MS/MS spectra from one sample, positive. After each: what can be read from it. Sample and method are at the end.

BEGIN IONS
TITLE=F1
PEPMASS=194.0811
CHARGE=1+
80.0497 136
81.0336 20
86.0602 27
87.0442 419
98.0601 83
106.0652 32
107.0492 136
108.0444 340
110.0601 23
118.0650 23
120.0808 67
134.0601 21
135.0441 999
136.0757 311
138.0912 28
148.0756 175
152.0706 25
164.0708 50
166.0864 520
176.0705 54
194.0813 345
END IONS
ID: Ion formula C10H12NO3+; adduct and structure open. RT = 589 s.
Assigned peaks: 80.0497 = C5H6N+; 87.0442 = C4H7O2+; 98.0601 = C5H8NO+ (loss of C5H4O2); 107.0492 = C7H7O+ (loss of C3H5NO2); 108.0444 = C6H6NO+ (loss of C4H6O2); 120.0808 = C8H10N+ (loss of C2H2O3); 135.0441 = C8H7O2+ (loss of C2H5NO); 136.0757 = C8H10NO+ (loss of C2H2O2); 148.0756 = C9H10NO+ (loss of CH2O2); 164.0708 = C9H10NO2+ (loss of CH2O); 166.0864 = C9H12NO2+ (loss of CO); 176.0705 = C10H10NO2+ (loss of H2O); 194.0813 = precursor

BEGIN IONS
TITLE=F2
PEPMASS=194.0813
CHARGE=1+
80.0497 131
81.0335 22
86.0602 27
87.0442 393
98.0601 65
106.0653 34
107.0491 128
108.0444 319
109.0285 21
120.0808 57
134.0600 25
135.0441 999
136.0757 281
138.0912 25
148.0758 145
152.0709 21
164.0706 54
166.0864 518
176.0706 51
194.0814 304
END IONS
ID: Ion formula C10H12NO3+; adduct and structure open. RT = 610 s.
Assigned peaks: 80.0497 = C5H6N+; 87.0442 = C4H7O2+; 98.0601 = C5H8NO+ (loss of C5H4O2); 107.0491 = C7H7O+ (loss of C3H5NO2); 108.0444 = C6H6NO+ (loss of C4H6O2); 120.0808 = C8H10N+ (loss of C2H2O3); 135.0441 = C8H7O2+ (loss of C2H5NO); 136.0757 = C8H10NO+ (loss of C2H2O2); 148.0758 = C9H10NO+ (loss of CH2O2); 164.0706 = C9H10NO2+ (loss of CH2O); 166.0864 = C9H12NO2+ (loss of CO); 176.0706 = C10H10NO2+ (loss of H2O); 194.0814 = precursor

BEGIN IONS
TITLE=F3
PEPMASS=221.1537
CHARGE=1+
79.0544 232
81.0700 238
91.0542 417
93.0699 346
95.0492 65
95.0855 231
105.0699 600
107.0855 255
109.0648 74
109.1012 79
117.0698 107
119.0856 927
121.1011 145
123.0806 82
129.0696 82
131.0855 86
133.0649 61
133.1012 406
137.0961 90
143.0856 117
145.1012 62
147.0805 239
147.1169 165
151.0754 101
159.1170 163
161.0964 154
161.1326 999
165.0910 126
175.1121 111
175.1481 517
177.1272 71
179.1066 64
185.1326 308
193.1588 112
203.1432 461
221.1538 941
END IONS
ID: Ion formula C14H21O2+; adduct and structure open. RT = 592 s.
Assigned peaks: 79.0544 = C6H7+; 81.0700 = C6H9+; 91.0542 = C7H7+; 93.0699 = C7H9+; 95.0492 = C6H7O+; 95.0855 = C7H11+; 105.0699 = C8H9+; 107.0855 = C8H11+; 109.0648 = C7H9O+; 109.1012 = C8H13+; 117.0698 = C9H9+; 119.0856 = C9H11+; 121.1011 = C9H13+; 123.0806 = C8H11O+ (loss of C6H10O); 131.0855 = C10H11+ (loss of C4H10O2); 133.0649 = C9H9O+ (loss of C5H12O); 133.1012 = C10H13+ (loss of C4H8O2); 137.0961 = C9H13O+ (loss of C5H8O); 143.0856 = C11H11+ (loss of C3H10O2); 145.1012 = C11H13+ (loss of C3H8O2); 147.0805 = C10H11O+ (loss of C4H10O); 147.1169 = C11H15+ (loss of C3H6O2); 151.0754 = C9H11O2+ (loss of C5H10); 159.1170 = C12H15+ (loss of C2H6O2); 161.0964 = C11H13O+ (loss of C3H8O); 161.1326 = C12H17+ (loss of C2H4O2); 165.0910 = C10H13O2+ (loss of C4H8); 175.1121 = C12H15O+ (loss of C2H6O); 175.1481 = C13H19+ (loss of CH2O2); 177.1272 = C12H17O+ (loss of C2H4O); 179.1066 = C11H15O2+ (loss of C3H6); 185.1326 = C14H17+ (loss of 2 H2O); 193.1588 = C13H21O+ (loss of CO); 203.1432 = C14H19O+ (loss of H2O); 221.1538 = precursor

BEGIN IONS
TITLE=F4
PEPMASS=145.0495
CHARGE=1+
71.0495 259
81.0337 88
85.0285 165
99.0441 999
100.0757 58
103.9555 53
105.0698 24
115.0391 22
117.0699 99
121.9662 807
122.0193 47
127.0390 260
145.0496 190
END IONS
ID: Ion formula C6H9O4+; adduct and structure open. RT = 596 s.
Assigned peaks: 71.0495 = C4H7O+ (loss of C2H2O3); 81.0337 = C5H5O+ (loss of CH2O2 + H2O); 85.0285 = C4H5O2+ (loss of C2H4O2); 99.0441 = C5H7O2+ (loss of CH2O2); 127.0390 = C6H7O3+ (loss of H2O); 145.0496 = precursor

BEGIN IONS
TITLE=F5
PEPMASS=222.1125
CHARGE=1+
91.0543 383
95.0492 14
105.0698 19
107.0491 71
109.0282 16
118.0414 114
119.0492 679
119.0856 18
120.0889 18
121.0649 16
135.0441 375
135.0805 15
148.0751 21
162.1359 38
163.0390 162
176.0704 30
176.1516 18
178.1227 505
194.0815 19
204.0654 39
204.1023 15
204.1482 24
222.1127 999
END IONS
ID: Ion formula C12H16NO3+; adduct and structure open. RT = 594 s.
Assigned peaks: 91.0543 = C7H7+; 107.0491 = C7H7O+; 118.0414 = C8H6O+•; 119.0492 = C8H7O+; 135.0441 = C8H7O2+ (loss of C4H9NO); 163.0390 = C9H7O3+ (loss of C3H9N); 176.0704 = C10H10NO2+ (loss of C2H6O); 178.1227 = C11H16NO+ (loss of CO2); 222.1127 = precursor

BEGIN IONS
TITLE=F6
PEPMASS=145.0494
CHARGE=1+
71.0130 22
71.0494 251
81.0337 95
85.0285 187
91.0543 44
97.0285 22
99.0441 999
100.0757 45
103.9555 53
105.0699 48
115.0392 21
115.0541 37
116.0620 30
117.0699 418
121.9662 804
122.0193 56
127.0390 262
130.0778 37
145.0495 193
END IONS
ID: Ion formula C6H9O4+; adduct and structure open. RT = 587 s.
Assigned peaks: 71.0494 = C4H7O+ (loss of C2H2O3); 81.0337 = C5H5O+ (loss of CH2O2 + H2O); 85.0285 = C4H5O2+ (loss of C2H4O2); 99.0441 = C5H7O2+ (loss of CH2O2); 127.0390 = C6H7O3+ (loss of H2O); 145.0495 = precursor

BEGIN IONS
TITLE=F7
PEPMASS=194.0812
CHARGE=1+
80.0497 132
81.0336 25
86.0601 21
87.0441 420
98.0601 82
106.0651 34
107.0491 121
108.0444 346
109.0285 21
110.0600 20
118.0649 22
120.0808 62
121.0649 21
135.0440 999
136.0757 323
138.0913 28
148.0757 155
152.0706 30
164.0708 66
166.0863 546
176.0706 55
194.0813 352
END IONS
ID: Ion formula C10H12NO3+; adduct and structure open. RT = 600 s.
Assigned peaks: 80.0497 = C5H6N+; 87.0441 = C4H7O2+; 98.0601 = C5H8NO+ (loss of C5H4O2); 107.0491 = C7H7O+ (loss of C3H5NO2); 108.0444 = C6H6NO+ (loss of C4H6O2); 120.0808 = C8H10N+ (loss of C2H2O3); 135.0440 = C8H7O2+ (loss of C2H5NO); 136.0757 = C8H10NO+ (loss of C2H2O2); 148.0757 = C9H10NO+ (loss of CH2O2); 164.0708 = C9H10NO2+ (loss of CH2O); 166.0863 = C9H12NO2+ (loss of CO); 176.0706 = C10H10NO2+ (loss of H2O); 194.0813 = precursor

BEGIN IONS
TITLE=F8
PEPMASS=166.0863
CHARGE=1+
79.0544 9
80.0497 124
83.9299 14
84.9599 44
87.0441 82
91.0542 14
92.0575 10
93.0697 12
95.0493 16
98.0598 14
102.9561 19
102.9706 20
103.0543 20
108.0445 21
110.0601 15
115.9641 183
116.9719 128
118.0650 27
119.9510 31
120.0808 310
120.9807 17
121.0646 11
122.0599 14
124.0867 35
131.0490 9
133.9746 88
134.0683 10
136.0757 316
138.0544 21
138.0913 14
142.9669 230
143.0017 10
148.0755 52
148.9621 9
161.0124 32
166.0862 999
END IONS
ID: Ion formula C9H12NO2+; adduct and structure open. RT = 601 s.
Assigned peaks: 80.0497 = C5H6N+ (loss of C4H6O2); 87.0441 = C4H7O2+ (loss of C5H5N); 91.0542 = C7H7+ (loss of C2H5NO2); 95.0493 = C6H7O+ (loss of C3H5NO); 98.0598 = C5H8NO+ (loss of C4H4O); 103.0543 = C8H7+ (loss of CH5NO2); 108.0445 = C6H6NO+ (loss of C3H6O); 110.0601 = C6H8NO+ (loss of C3H4O); 118.0650 = C8H8N+ (loss of CH4O2); 120.0808 = C8H10N+ (loss of CH2O2); 122.0599 = C7H8NO+ (loss of C2H4O); 136.0757 = C8H10NO+ (loss of CH2O); 138.0544 = C7H8NO2+ (loss of C2H4); 138.0913 = C8H12NO+ (loss of CO); 148.0755 = C9H10NO+ (loss of H2O); 166.0862 = precursor

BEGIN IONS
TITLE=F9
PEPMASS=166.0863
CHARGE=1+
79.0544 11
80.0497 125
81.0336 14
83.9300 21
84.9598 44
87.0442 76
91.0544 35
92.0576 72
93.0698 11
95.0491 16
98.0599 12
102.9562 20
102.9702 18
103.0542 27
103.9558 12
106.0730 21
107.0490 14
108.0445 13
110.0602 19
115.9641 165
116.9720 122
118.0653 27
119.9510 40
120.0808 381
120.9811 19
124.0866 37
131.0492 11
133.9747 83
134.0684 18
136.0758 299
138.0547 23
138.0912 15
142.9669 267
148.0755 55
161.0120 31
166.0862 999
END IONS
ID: Ion formula C9H12NO2+; adduct and structure open. RT = 590 s.
Assigned peaks: 80.0497 = C5H6N+ (loss of C4H6O2); 87.0442 = C4H7O2+ (loss of C5H5N); 91.0544 = C7H7+ (loss of C2H5NO2); 95.0491 = C6H7O+ (loss of C3H5NO); 103.0542 = C8H7+ (loss of CH5NO2); 110.0602 = C6H8NO+ (loss of C3H4O); 118.0653 = C8H8N+ (loss of CH4O2); 120.0808 = C8H10N+ (loss of CH2O2); 136.0758 = C8H10NO+ (loss of CH2O); 138.0547 = C7H8NO2+ (loss of C2H4); 148.0755 = C9H10NO+ (loss of H2O); 166.0862 = precursor

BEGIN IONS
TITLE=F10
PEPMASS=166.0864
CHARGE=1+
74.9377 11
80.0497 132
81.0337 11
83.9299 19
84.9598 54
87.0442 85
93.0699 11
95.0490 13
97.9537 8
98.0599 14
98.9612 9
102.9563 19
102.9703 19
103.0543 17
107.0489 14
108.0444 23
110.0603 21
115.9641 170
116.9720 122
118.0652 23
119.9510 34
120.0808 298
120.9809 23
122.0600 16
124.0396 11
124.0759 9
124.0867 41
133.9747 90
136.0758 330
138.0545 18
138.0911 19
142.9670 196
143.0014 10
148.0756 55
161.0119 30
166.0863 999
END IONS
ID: Ion formula C9H12NO2+; adduct and structure open. RT = 610 s.
Assigned peaks: 80.0497 = C5H6N+ (loss of C4H6O2); 87.0442 = C4H7O2+ (loss of C5H5N); 98.0599 = C5H8NO+ (loss of C4H4O); 103.0543 = C8H7+ (loss of CH5NO2); 107.0489 = C7H7O+ (loss of C2H5NO); 108.0444 = C6H6NO+ (loss of C3H6O); 110.0603 = C6H8NO+ (loss of C3H4O); 118.0652 = C8H8N+ (loss of CH4O2); 120.0808 = C8H10N+ (loss of CH2O2); 122.0600 = C7H8NO+ (loss of C2H4O); 136.0758 = C8H10NO+ (loss of CH2O); 138.0545 = C7H8NO2+ (loss of C2H4); 138.0911 = C8H12NO+ (loss of CO); 148.0756 = C9H10NO+ (loss of H2O); 166.0863 = precursor

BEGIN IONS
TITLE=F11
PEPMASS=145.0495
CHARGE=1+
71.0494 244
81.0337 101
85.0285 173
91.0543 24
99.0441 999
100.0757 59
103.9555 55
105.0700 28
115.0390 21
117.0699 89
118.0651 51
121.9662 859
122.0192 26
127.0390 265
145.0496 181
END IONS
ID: Ion formula C6H9O4+; adduct and structure open. RT = 611 s.
Assigned peaks: 71.0494 = C4H7O+ (loss of C2H2O3); 81.0337 = C5H5O+ (loss of CH2O2 + H2O); 85.0285 = C4H5O2+ (loss of C2H4O2); 99.0441 = C5H7O2+ (loss of CH2O2); 127.0390 = C6H7O3+ (loss of H2O); 145.0496 = precursor

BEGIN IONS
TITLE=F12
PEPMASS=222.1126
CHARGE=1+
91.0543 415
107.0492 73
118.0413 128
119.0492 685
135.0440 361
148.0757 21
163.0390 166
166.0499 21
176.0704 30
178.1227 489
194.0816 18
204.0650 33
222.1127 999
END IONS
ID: Ion formula C12H16NO3+; adduct and structure open. RT = 603 s.
Assigned peaks: 91.0543 = C7H7+; 107.0492 = C7H7O+; 118.0413 = C8H6O+•; 119.0492 = C8H7O+; 135.0440 = C8H7O2+ (loss of C4H9NO); 163.0390 = C9H7O3+ (loss of C3H9N); 176.0704 = C10H10NO2+ (loss of C2H6O); 178.1227 = C11H16NO+ (loss of CO2); 222.1127 = precursor

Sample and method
Organism or sample type: Solanum lycopersicum
MS platform: Q Exactive
Material: Mesocarp
Method: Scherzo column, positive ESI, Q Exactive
Extract: methanol-water (1:1)
Data set: Tomato Endophyte Positive Mode
Keywords: Tomato, Endophyte
Accession: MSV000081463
